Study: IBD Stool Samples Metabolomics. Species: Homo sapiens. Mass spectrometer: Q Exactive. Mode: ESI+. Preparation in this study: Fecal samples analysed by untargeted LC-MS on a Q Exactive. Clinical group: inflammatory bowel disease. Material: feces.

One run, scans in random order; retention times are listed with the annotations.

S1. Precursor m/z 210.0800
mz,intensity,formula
57.0704,34,C4H9+
85.0650,17,C5H9O+
87.0442,3,
108.0116,3,
124.0761,2,
126.0223,100,C2H8NO3S+ loss of C5H8O
128.0181,2,
140.0711,3,
193.0979,3,
210.0774,2,precursor
Annotation: Likely formula C7H15NO4S ([M+H]+, ion C7H16NO4S+). Likely class: Fatty Acyls. RT 0.58 min.

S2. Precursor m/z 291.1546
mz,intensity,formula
70.0655,20,C4H8N+
72.0811,39,C4H10N+
84.0810,100,C5H10N+
129.1026,22,C6H13N2O+
130.0867,33,C6H12NO2+
143.1183,42,C7H15N2O+
147.1132,11,C6H15N2O2+
166.1229,11,C10H16NO+
171.1131,12,C8H15N2O2+
291.1553,38,precursor
Annotation: Likely formula C12H22N2O6 ([M+H]+, ion C12H23N2O6+). Likely class: Carboxylic acids and derivatives. RT 0.32 min.
Candidates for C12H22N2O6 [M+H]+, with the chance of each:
CC(O)(CC(=O)O)CC(=O)NC(CCCCN)C(=O)O (17%)
CC(O)(CC(=O)O)CC(=O)NCCCCC(N)C(=O)O (in silico) (6%)
not listed (77%)

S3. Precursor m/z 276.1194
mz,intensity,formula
74.0716,11,
84.0446,18,C4H6NO+
84.0810,25,C5H10N+
114.0665,12,C4H8N3O+
130.0503,11,C5H8NO3+
130.0867,8,C6H12NO2+
148.0608,9,C5H10NO4+
186.0878,10,C7H12N3O3+ loss of C3H6O3
258.1088,13,C10H16N3O5+ loss of H2O
276.1194,100,precursor
Annotation: Ion formula probably C10H18N3O6+. Likely class: Carboxylic acids and derivatives. RT 0.28 min.

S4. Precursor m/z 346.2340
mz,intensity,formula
72.0811,38,C4H10N+
86.0966,100,C5H12N+
87.1000,6,
99.0444,6,C5H7O2+
183.1136,6,C9H15N2O2+
199.1811,39,C11H23N2O+
201.1239,11,C9H17N2O3+
227.1756,11,C12H23N2O2+
229.1184,17,C10H17N2O4+
231.1705,18,C11H23N2O3+
Annotation: Likely formula C16H31N3O5 ([M+H]+, ion C16H32N3O5+). Likely class: Polypeptides. RT 1.27 min.

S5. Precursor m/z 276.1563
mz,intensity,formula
70.0655,21,C4H8N+
72.0811,21,C4H10N+
84.0810,38,C5H10N+
86.0602,22,C4H8NO+
86.0966,64,C5H12N+
129.1026,18,C6H13N2O+
131.0819,26,C5H11N2O2+
143.1183,100,C7H15N2O+
156.0770,18,C6H10N3O2+
159.0765,20,C6H11N2O3+
Annotation: Likely formula C11H21N3O5 ([M+H]+, ion C11H22N3O5+). RT 0.41 min.

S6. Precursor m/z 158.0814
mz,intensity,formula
84.0446,18,C4H6NO+ loss of C3H6O2
98.0602,25,C5H8NO+ loss of C2H4O2
100.0758,73,C5H10NO+ loss of C2H2O2
106.9921,6,
112.0759,74,C6H10NO+ loss of CH2O2
113.9640,9,
125.0029,7,
128.9511,6,
140.0711,17,C7H10NO2+ loss of H2O
158.0814,100,precursor
Annotation: Likely formula C7H11NO3 ([M+H]+, ion C7H12NO3+). RT 0.54 min.
Candidates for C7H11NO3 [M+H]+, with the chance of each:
N-acetylproline, CC(=O)N1CCCC1C(=O)O (14%)
not listed (86%)

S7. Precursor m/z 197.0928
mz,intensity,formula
84.0810,27,C5H10N+
111.0555,88,C5H7N2O+ loss of C4H6O2
134.0969,55,
140.0459,80,
151.0869,95,C8H11N2O+ loss of CH2O2
152.0821,39,
153.1026,23,C8H13N2O+ loss of CO2
158.0564,17,
179.0820,54,C9H11N2O2+ loss of H2O
197.0927,100,precursor
Annotation: Ion formula C9H13N2O3+; adduct and structure open. RT 0.97 min.

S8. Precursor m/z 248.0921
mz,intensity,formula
81.0337,16,C5H5O+
86.0966,28,
102.0551,17,C4H8NO2+
120.0811,49,C8H10N+
121.0762,12,
123.0443,14,C7H7O2+
147.0446,19,C9H7O2+
165.0549,15,C9H9O3+ loss of C4H5NO
202.0868,100,C12H12NO2+ loss of CH2O2
224.9271,18,
Annotation: Ion formula probably C13H14NO4+. RT 1.41 min.

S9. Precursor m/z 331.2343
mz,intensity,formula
72.0811,10,C4H10N+
84.0810,96,C5H10N+
86.0966,23,C5H12N+
101.1075,8,C5H13N2+
116.0709,9,C5H10NO2+
129.1026,100,C6H13N2O+
132.1023,12,C6H14NO2+
173.1289,8,C8H17N2O2+
200.1399,6,C9H18N3O2+
331.2342,34,precursor
Annotation: Likely formula C15H30N4O4 ([M+H]+, ion C15H31N4O4+). RT 0.34 min.
Candidates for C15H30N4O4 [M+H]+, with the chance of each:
Lys-Ala-Ile, CCC(C)C(NC(=O)C(C)NC(=O)C(N)CCCCN)C(=O)O (19%)
Lys-Ala-Leu, CC(C)CC(NC(=O)C(C)NC(=O)C(N)CCCCN)C(=O)O (4%)
not listed (77%)

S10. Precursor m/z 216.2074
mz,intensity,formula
58.0656,8,C3H8N+
70.0655,9,C4H8N+
72.0811,10,C4H10N+
74.0603,8,C3H8NO+
84.0809,13,C5H10N+
112.1123,13,C7H14N+
116.0709,20,
142.1230,36,C8H16NO+ loss of C3H10N2
199.1811,47,C11H23N2O+ loss of NH3
216.2073,100,precursor
Annotation: Likely formula C11H25N3O ([M+H]+, ion C11H26N3O+). Likely class: Carboximidic acids and derivatives. RT 0.27 min.
Candidates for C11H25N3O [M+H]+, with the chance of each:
CC(C)C(=O)NCCCCNCCCN (in silico) (8%)
CCCC(=O)NCCCCNCCCN (in silico) (4%)
not listed (88%)

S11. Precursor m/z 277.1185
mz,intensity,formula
70.0656,31,C4H8N+
84.0810,16,C5H10N+
86.0966,100,C5H12N+
100.1122,39,
129.1026,23,C6H13N2O+
185.1081,15,C12H13N2+ loss of C2H4O4
186.0920,25,C12H12NO+ loss of C2H5NO3
215.1394,25,
231.1128,42,C13H15N2O2+ loss of CH2O2
277.1180,76,precursor
Annotation: Likely formula C14H16N2O4 ([M+H]+, ion C14H17N2O4+). RT 1.65 min.

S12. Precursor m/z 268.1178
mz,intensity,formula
86.0602,100,C4H8NO+
86.0966,12,C5H12N+
96.0445,15,C5H6NO+
104.0708,24,C4H10NO2+
120.0661,13,C4H10NO3+
120.0810,40,C8H10N+
121.0845,19,
123.0445,45,C7H7O2+
165.0549,40,C9H9O3+
268.1176,18,precursor
Annotation: Likely formula C13H17NO5 ([M+H]+, ion C13H18NO5+). Likely class: Carboxylic acids and derivatives. RT 1.55 min.
Candidates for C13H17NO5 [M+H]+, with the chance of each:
O=C(O)CCCNC(=O)CCc1ccc(O)c(O)c1 (in silico) (22%)
not listed (78%)

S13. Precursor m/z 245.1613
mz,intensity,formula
70.0655,100,C4H8N+
72.0811,73,C4H10N+
84.0810,47,C5H10N+
86.0966,50,C5H12N+
100.0758,43,C5H10NO+
118.0865,28,C5H12NO2+
129.1026,23,C6H13N2O+
183.1133,32,C9H15N2O2+ loss of CH6N2O
229.1549,27,
245.1609,68,precursor
Annotation: Likely formula C10H20N4O3 ([M+H]+, ion C10H21N4O3+). Likely class: Carboxylic acids and derivatives. RT 0.43 min.
Candidates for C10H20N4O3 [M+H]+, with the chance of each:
C4:0 N-Acyl Arginine, CCCC(=O)NC(CCCNC(=N)N)C(=O)O (in silico) (7%)
CC(C)C(=O)NC(CCCNC(=N)N)C(=O)O (in silico) (4%)
not listed (89%)

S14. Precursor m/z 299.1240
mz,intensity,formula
70.0655,24,C4H8N+
84.0809,22,C5H10N+
86.0966,53,C5H12N+
116.0709,100,C5H10NO2+
178.0865,22,C10H12NO2+
187.1081,20,C8H15N2O3+
194.0818,40,C10H12NO3+
221.0924,35,C11H13N2O3+ loss of C2H6O3
222.0764,63,C11H12NO4+ loss of C2H7NO2
264.0870,63,C13H14NO5+ loss of H2O + NH3
Annotation: Ion formula probably C13H19N2O6+. RT 0.86 min.
Candidates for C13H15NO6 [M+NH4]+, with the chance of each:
O=C(O)CCc1cc(O)c2n(c1=O)C(C(=O)O)CCC2 (16%)
not listed (84%)

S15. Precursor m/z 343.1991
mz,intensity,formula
70.0655,57,C4H8N+
72.0810,26,C4H10N+
86.0966,85,C5H12N+
116.0709,35,C5H10NO2+
155.1183,25,C8H15N2O+
183.1137,23,C9H15N2O2+
185.0926,18,C8H13N2O3+
200.1400,100,C9H18N3O2+
228.1347,25,C10H18N3O3+
229.1549,28,C11H21N2O3+
Annotation: Likely formula C15H26N4O5 ([M+H]+, ion C15H27N4O5+). Likely class: Carboxylic acids and derivatives. RT 1.26 min.
Candidates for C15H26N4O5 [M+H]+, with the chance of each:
Asn-Ile-Pro, CCC(C)C(NC(=O)C(N)CC(N)=O)C(=O)N1CCCC1C(=O)O (12%)
Asn-Leu-Pro, CC(C)CC(NC(=O)C(N)CC(N)=O)C(=O)N1CCCC1C(=O)O (6%)
not listed (82%)

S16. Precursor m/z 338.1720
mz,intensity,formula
70.0655,10,C4H8N+
72.0811,36,C4H10N+
84.0810,11,C5H10N+
120.0811,35,C8H10N+
129.1026,100,C6H13N2O+
136.0762,30,C8H10NO+
157.0975,21,C7H13N2O2+
165.0549,19,C9H9O3+
182.0817,43,C9H12NO3+
221.1288,31,C12H17N2O2+
Annotation: Likely formula C16H23N3O5 ([M+H]+, ion C16H24N3O5+). RT 1.06 min.
Candidates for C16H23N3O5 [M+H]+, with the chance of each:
Gly-Val-Tyr, CC(C)C(NC(=O)CN)C(=O)NC(Cc1ccc(O)cc1)C(=O)O (19%)
Val-Gly-Tyr, CC(C)C(N)C(=O)NCC(=O)NC(Cc1ccc(O)cc1)C(=O)O (4%)
not listed (77%)

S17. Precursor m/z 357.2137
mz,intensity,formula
70.0655,71,C4H8N+
84.0810,40,C5H10N+
86.0966,61,C5H12N+
116.0709,100,C5H10NO2+
129.0661,35,C5H9N2O2+
129.1026,70,C6H13N2O+
187.1084,35,C8H15N2O3+
196.1451,35,C10H18N3O+
197.1292,46,C10H17N2O2+
214.1553,47,C10H20N3O2+
Annotation: Likely formula C16H28N4O5 ([M+H]+, ion C16H29N4O5+). Likely class: Carboxylic acids and derivatives. RT 1.25 min.
Candidates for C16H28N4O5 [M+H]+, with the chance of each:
Gln-Ile-Pro, CCC(C)C(NC(=O)C(N)CCC(N)=O)C(=O)N1CCCC1C(=O)O (12%)
Gln-Leu-Pro, CC(C)CC(NC(=O)C(N)CCC(N)=O)C(=O)N1CCCC1C(=O)O (8%)
not listed (80%)

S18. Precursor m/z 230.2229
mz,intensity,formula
58.0656,7,C3H8N+
70.0655,9,C4H8N+
72.0811,13,C4H10N+
81.0337,7,C5H5O+
100.0758,25,C5H10NO+
112.1123,13,C7H14N+
156.1385,31,C9H18NO+ loss of C3H10N2
184.1086,8,
213.1965,37,C12H25N2O+ loss of NH3
230.2229,100,precursor
Annotation: Likely formula C12H27N3O ([M+H]+, ion C12H28N3O+). RT 0.37 min.
Candidates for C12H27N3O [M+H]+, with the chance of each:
spermidine-C5:0, CCCCC(=O)NCCCCNCCCN (23%)
CC(C)CC(=O)NCCCCNCCCN (in silico) (7%)
not listed (70%)

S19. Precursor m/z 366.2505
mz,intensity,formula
70.0655,7,C4H8N+
86.0714,16,C3H8N3+
110.0715,13,C5H8N3+
112.0871,12,C5H10N3+
120.0811,15,C8H10N+
207.1133,35,C11H15N2O2+
268.1271,7,
307.2018,14,C17H27N2O3+ loss of CH5N3
324.2283,23,C17H30N3O3+ loss of CH2N2
366.2503,100,precursor
Annotation: Likely formula C18H31N5O3 ([M+H]+, ion C18H32N5O3+). RT 0.72 min.
Candidates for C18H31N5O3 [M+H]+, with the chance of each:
N=C(N)N1CCN(CCCCN2C(=O)CC3(CCCC3)C(O)C2=O)CC1 (in silico) (19%)
not listed (81%)

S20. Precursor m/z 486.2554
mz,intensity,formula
70.0655,51,C4H8N+
84.0810,9,C5H10N+
86.0966,24,C5H12N+
102.0550,7,C4H8NO2+
129.1026,15,C6H13N2O+
143.1183,49,C7H15N2O+
171.1131,16,C8H15N2O2+
181.0973,7,C9H13N2O2+
187.1081,100,C8H15N2O3+
188.1117,10,
Annotation: Ion formula C21H36N5O8+; adduct and structure open. RT 1.46 min.

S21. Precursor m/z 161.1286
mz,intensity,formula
55.0547,26,C4H7+
56.0581,2,
59.0496,4,C3H7O+
60.0812,68,C3H10N+
61.0846,4,
83.0493,9,C5H7O+ loss of C2H10N2O
96.0808,2,
101.0598,100,C5H9O2+ loss of C2H8N2
102.0632,10,
102.0914,2,
Annotation: Ion formula C7H17N2O2+; adduct and structure open. RT 0.23 min.

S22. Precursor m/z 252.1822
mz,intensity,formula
84.0809,9,C5H10N+
86.0966,9,C5H12N+
136.0761,17,C8H10NO+
163.1231,23,C10H15N2+ loss of C2H7N3O
175.1235,20,C11H15N2+ loss of CH7N3O
193.1342,61,C11H17N2O+ loss of CH5N3
218.1290,26,
222.1714,16,C11H20N5+ loss of CH2O
235.1552,11,C12H19N4O+ loss of NH3
252.1821,100,precursor
Annotation: Ion formula probably C12H22N5O+. RT 1.09 min.
Candidates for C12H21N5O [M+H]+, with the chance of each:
Arglecin, CC(C)Cc1ncc(CCCNC(=N)N)[nH]c1=O (26%)
CC(C)C1C(=O)C(CCCNC(=N)N)=NC=C1N (13%)
not listed (61%)

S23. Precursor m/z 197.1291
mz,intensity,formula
84.0810,30,C5H10N+
130.0867,17,C6H12NO2+ loss of C4H5N
134.0968,100,C9H12N+ loss of CH5NO2
135.1002,9,
137.0602,7,C8H9O2+ loss of C2H8N2
151.0758,7,C9H11O2+ loss of CH6N2
152.0710,6,C8H10NO2+ loss of C2H7N
154.0867,6,C8H12NO2+ loss of C2H5N
181.0862,7,
197.1290,46,precursor
Annotation: Likely formula C10H16N2O2 ([M+H]+, ion C10H17N2O2+). Likely class: Carboxylic acids and derivatives. RT 1.63 min.
Candidates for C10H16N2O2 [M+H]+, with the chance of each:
alpha-Amino-1H-pyrrole-1-hexanoic acid, NC(CCCCn1cccc1)C(=O)O (25%)
Amyclenomycin, NC1C=CC(CCC(N)C(=O)O)C=C1 (4%)
not listed (71%)

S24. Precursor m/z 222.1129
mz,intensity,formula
108.0446,26,C6H6NO+
120.0812,14,C8H10N+
123.0444,25,C7H7O2+ loss of C5H9NO
134.0605,13,C8H8NO+ loss of C4H8O2
158.0967,17,C11H12N+ loss of CH2O2 + H2O
165.0549,11,C9H9O3+ loss of C3H7N
176.1075,100,C11H14NO+ loss of CH2O2
177.1107,14,
178.0504,12,C9H8NO3+ loss of C3H8
222.1129,23,precursor
Annotation: Likely formula C12H15NO3 ([M+H]+, ion C12H16NO3+). RT 0.67 min.
Candidates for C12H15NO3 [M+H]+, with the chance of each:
2-(2-oxopropylamino)-3-phenylpropanoic acid, CC(=O)CNC(Cc1ccccc1)C(=O)O (10%)
2-(cyclopropylamino)-3-(4-hydroxyphenyl)propanoic acid, O=C(O)C(Cc1ccc(O)cc1)NC1CC1 (5%)
not listed (85%)

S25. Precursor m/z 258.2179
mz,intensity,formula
84.0446,6,C4H6NO+
86.0966,20,C5H12N+
100.0758,28,C5H10NO+
114.0916,100,C6H12NO+
115.0949,6,
128.1073,9,C7H14NO+
157.1337,6,C8H17N2O+
197.1291,11,
242.1501,16,
258.2178,90,precursor
Annotation: Likely formula C13H27N3O2 ([M+H]+, ion C13H28N3O2+). RT 0.48 min.

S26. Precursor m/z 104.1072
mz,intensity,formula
56.0500,9,C3H6N+ loss of C2H8O
58.0656,50,C3H8N+ dimethyliminium
60.0449,11,C2H6NO+ loss of C3H8
60.0812,15,C3H10N+ protonated trimethylamine
61.0111,18,
69.0702,2,C5H9+ loss of H2O + NH3
86.0966,3,C5H12N+ loss of H2O
87.0442,3,
88.0394,2,
104.1071,100,precursor
Annotation: Choline, C[N+](C)(C)CCO; C5H14NO, [M]+. No standard was run. Likely class: Organonitrogen compounds. RT 0.25 min.
Candidates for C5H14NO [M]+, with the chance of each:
Choline, C[N+](C)(C)CCO (91%)
not listed (9%)

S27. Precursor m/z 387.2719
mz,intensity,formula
70.0655,43,C4H8N+
84.0809,11,C5H10N+
86.0966,30,C5H12N+
112.0872,15,C5H10N3+
129.0662,12,C5H9N2O2+
157.1086,14,C6H13N4O+
225.1712,13,C11H21N4O+
288.2032,12,C12H26N5O3+ loss of C5H9NO
370.2449,11,C17H32N5O4+ loss of NH3
387.2719,100,precursor
Annotation: Likely formula C17H34N6O4 ([M+H]+, ion C17H35N6O4+). RT 0.73 min.

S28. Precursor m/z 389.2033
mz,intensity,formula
71.0859,12,C5H11+
84.0446,36,C4H6NO+
86.0966,44,C5H12N+
129.0662,17,C5H9N2O2+
129.1025,20,C6H13N2O+
132.1023,43,C6H14NO2+
149.0236,100,C8H5O3+
212.1034,21,C9H14N3O3+
240.0980,23,C10H14N3O4+
371.1927,17,C16H27N4O6+ loss of H2O
Annotation: Likely formula C16H28N4O7 ([M+H]+, ion C16H29N4O7+). RT 0.94 min.
Candidates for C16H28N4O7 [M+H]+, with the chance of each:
Glu-Gln-Leu, CC(C)CC(NC(=O)C(CCC(N)=O)NC(=O)C(N)CCC(=O)O)C(=O)O (18%)
Gln-Glu-Leu, CC(C)CC(NC(=O)C(CCC(=O)O)NC(=O)C(N)CCC(N)=O)C(=O)O (6%)
Glu-Gln-Ile, CCC(C)C(NC(=O)C(CCC(N)=O)NC(=O)C(N)CCC(=O)O)C(=O)O (4%)
not listed (72%)

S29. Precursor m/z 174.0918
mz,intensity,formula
70.0654,1,C4H8N+
72.0811,1,
81.0337,11,C5H5O+ loss of C6H7N
86.0966,1,
100.0759,1,
116.0709,1,
129.1028,1,
144.0811,1,C10H10N+ loss of CH2O
146.0968,1,C10H12N+ loss of CO
174.0917,100,precursor
Annotation: Ion formula C11H12NO+; adduct and structure open. RT 0.59 min.

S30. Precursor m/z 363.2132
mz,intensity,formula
72.0811,18,C4H10N+
86.0966,30,C5H12N+
150.0917,25,C9H12NO+
164.1072,22,C10H14NO+
186.1129,15,C9H16NO3+
187.1084,23,C8H15N2O3+
200.1288,13,C10H18NO3+
263.1758,13,C15H23N2O2+
309.1811,100,C16H25N2O4+ loss of 3 H2O
310.1846,20,
Annotation: Likely formula C16H30N2O7 ([M+H]+, ion C16H31N2O7+). RT 1.03 min.

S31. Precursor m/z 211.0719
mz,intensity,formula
84.0811,15,
86.0967,12,
129.1026,11,
136.0762,10,C8H10NO+ loss of CHNO3
166.0867,32,
169.0612,46,C7H9N2O3+ loss of C2H2O
193.9307,14,
194.0455,11,C9H8NO4+ loss of NH3
194.0817,11,
197.0563,100,C8H9N2O4+ loss of CH2
Annotation: Likely formula C9H10N2O4 ([M+H]+, ion C9H11N2O4+). RT 1.14 min.

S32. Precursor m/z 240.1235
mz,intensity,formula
58.0656,8,C3H8N+
76.0760,32,C3H10NO+
84.0809,33,C5H10N+
123.0445,13,C7H7O2+
130.0867,14,C6H12NO2+
134.0968,100,C9H12N+
152.0709,34,C8H10NO2+ loss of C4H8O2
197.1290,45,
224.0920,10,C11H14NO4+ loss of CH4
240.1233,23,precursor
Annotation: Ion formula C12H18NO4+; adduct and structure open. RT 1.68 min.

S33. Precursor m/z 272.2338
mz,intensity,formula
72.0811,16,C4H10N+
86.0966,25,C5H12N+
114.0916,100,C6H12NO+
115.0868,21,C5H11N2O+
128.1073,17,C7H14NO+
129.1026,27,C6H13N2O+
130.0867,17,C6H12NO2+
132.1023,14,C6H14NO2+
143.0819,13,C6H11N2O2+
272.2335,92,precursor
Annotation: Ion formula probably C14H30N3O2+. RT 0.84 min.

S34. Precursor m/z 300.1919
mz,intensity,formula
70.0655,36,C4H8N+
72.0811,21,C4H10N+
84.0809,26,C5H10N+
86.0966,84,C5H12N+
116.0709,100,C5H10NO2+
129.1026,11,C6H13N2O+
157.1337,48,C8H17N2O+
185.1289,17,C9H17N2O2+
199.1809,15,C11H23N2O+
229.1549,12,C11H21N2O3+ loss of C3H5NO
Annotation: Likely formula C14H25N3O4 ([M+H]+, ion C14H26N3O4+). Likely class: Carboxylic acids and derivatives. RT 1.31 min.
Candidates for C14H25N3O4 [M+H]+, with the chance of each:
Ala-Ile-Pro, CCC(C)C(NC(=O)C(C)N)C(=O)N1CCCC1C(=O)O (34%)
Ala-Leu-Pro, CC(C)CC(NC(=O)C(C)N)C(=O)N1CCCC1C(=O)O (9%)
Leu-Ala-Pro, CC(C)CC(N)C(=O)NC(C)C(=O)N1CCCC1C(=O)O (4%)
not listed (53%)

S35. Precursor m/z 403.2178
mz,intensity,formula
70.0657,25,C4H8N+
72.0812,27,C4H10N+
84.0809,58,C5H10N+
86.0966,100,C5H12N+
102.0552,19,C4H8NO2+
110.0718,24,C5H8N3+
129.1026,38,C6H13N2O+
173.0927,33,C7H13N2O3+
201.0875,38,C8H13N2O4+
203.1395,34,C9H19N2O3+
Annotation: Likely formula C17H30N4O7 ([M+H]+, ion C17H31N4O7+). Likely class: Polypeptides. RT 0.91 min.

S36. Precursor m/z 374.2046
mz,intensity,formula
70.0655,27,C4H8N+
72.0811,44,C4H10N+
84.0446,32,C4H6NO+
84.0809,26,C5H10N+
86.0966,100,C5H12N+
87.0554,34,C3H7N2O+
129.1026,27,C6H13N2O+
132.0771,48,C4H10N3O2+
226.0824,25,C9H12N3O4+
243.1089,30,C9H15N4O4+
Annotation: Likely formula C15H27N5O6 ([M+H]+, ion C15H28N5O6+). Likely class: Polypeptides. RT 0.63 min.
Candidates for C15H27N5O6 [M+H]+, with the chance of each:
Asn-Gln-Ile, CCC(C)C(NC(=O)C(CCC(N)=O)NC(=O)C(N)CC(N)=O)C(=O)O (9%)
Asn-Gln-Leu, CC(C)CC(NC(=O)C(CCC(N)=O)NC(=O)C(N)CC(N)=O)C(=O)O (7%)
not listed (84%)
